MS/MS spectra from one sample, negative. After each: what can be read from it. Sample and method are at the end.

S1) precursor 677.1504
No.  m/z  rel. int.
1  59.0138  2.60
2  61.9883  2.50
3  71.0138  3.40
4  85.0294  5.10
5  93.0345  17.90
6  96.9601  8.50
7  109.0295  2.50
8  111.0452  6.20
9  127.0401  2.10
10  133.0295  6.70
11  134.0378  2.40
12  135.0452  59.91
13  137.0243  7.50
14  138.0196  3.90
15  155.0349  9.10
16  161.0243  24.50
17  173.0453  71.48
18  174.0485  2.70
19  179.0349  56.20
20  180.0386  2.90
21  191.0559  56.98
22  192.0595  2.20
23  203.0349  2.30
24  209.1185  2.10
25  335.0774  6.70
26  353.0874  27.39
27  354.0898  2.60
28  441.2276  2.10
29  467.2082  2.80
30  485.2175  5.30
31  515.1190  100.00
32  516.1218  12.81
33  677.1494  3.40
[M-H]-, C34H30O15, c1(O)cc(C=CC(=O)OC2CC(O)(C(=O)O)CC(OC(=O)C=Cc3ccc(O)c(O)c3)C2OC(=O)C=Cc2ccc(O)c(O)c2)ccc1O, 3,4,5-tricaffeoylquinic acid [level 2]. Class: Organooxygen compounds. CE 27.5.
Peak assignments: 677.1494: precursor; 515.1190: C25H23O12-; 353.0874: C16H17O9-; 335.0774: C16H15O8-; 203.0349: C11H7O4-; 191.0559: C7H11O6- quinate; 179.0349: C9H7O4- caffeate; 173.0453: C7H9O5-; 161.0243: C9H5O3-; 155.0349: C7H7O4-; 137.0243: C7H5O3-; 135.0452: C8H7O2-; 133.0295: C8H5O2-; 127.0401: C6H7O3-; 111.0452: C6H7O2-; 109.0295: C6H5O2-; 93.0345: C6H5O-; 85.0294: C4H5O2-; 71.0138: C3H3O2-; 59.0138: C2H3O2- acetate or sugar cross-ring ion

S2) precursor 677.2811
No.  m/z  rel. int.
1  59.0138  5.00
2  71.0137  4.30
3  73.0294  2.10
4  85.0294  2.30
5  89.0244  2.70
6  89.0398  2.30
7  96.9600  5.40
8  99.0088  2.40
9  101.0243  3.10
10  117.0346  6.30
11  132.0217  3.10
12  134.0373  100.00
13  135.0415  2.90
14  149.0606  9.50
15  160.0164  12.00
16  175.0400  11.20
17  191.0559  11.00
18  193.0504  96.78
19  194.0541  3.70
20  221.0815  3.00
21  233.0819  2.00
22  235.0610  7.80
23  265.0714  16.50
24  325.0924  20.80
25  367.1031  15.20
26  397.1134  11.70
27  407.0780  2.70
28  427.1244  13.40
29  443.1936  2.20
Unknown. CE 27.5.

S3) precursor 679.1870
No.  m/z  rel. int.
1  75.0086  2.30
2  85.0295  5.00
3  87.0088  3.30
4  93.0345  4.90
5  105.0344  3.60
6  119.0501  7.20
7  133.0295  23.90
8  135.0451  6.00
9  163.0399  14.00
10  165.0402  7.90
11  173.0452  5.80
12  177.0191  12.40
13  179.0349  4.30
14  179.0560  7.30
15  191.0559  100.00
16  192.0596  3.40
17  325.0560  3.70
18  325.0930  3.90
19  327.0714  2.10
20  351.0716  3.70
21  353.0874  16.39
Ion C31H35O17-, likely [M-H]- of C31H36O17; structure open. Class: Organooxygen compounds. (p = 0.96). CE 27.5.
Peak assignments: 353.0874: C16H17O9-; 191.0559: C7H11O6-; 179.0560: C6H11O6-; 179.0349: C9H7O4-; 177.0191: C9H5O4-; 173.0452: C7H9O5-; 165.0402: C5H9O6-; 163.0399: C9H7O3-; 135.0451: C8H7O2-; 133.0295: C8H5O2-; 119.0501: C8H7O-; 93.0345: C6H5O-; 85.0295: C4H5O2-

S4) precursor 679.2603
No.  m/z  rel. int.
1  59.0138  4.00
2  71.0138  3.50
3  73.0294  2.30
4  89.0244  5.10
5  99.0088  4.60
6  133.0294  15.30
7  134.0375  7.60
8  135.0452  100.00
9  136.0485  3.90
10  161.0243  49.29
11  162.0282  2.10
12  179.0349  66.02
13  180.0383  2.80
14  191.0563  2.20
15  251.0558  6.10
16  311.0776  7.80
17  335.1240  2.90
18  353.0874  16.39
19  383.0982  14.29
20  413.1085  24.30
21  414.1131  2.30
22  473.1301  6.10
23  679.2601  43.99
Best ion formula, uncertain: C33H43O15-. (p = 0.51). CE 27.5.
Peak assignments: 679.2601: precursor; 473.1301: C20H25O13-; 413.1085: C18H21O11-; 383.0982: C17H19O10-; 353.0874: C16H17O9-; 311.0776: C14H15O8-; 251.0558: C12H11O6-; 179.0349: C9H7O4-; 161.0243: C9H5O3-; 135.0452: C8H7O2-; 133.0294: C8H5O2-; 99.0088: C4H3O3-; 89.0244: C3H5O3-; 59.0138: C2H3O2-

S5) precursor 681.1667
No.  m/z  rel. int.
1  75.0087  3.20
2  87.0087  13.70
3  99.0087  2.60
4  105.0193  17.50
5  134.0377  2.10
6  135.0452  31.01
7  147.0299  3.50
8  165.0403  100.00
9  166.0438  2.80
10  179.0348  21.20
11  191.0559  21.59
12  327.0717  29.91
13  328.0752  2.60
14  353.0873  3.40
Best ion formula, uncertain: C30H33O18-. (p = 0.81). CE 27.5.
Peak assignments: 327.0717: C14H15O9-; 191.0559: C7H11O6-; 179.0348: C9H7O4-; 165.0403: C5H9O6-; 135.0452: C8H7O2-; 105.0193: C3H5O4-; 87.0087: C3H3O3-

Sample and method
Species named by the depositors: Coffea arabica
Acquired on: Q Exactive
Dataset: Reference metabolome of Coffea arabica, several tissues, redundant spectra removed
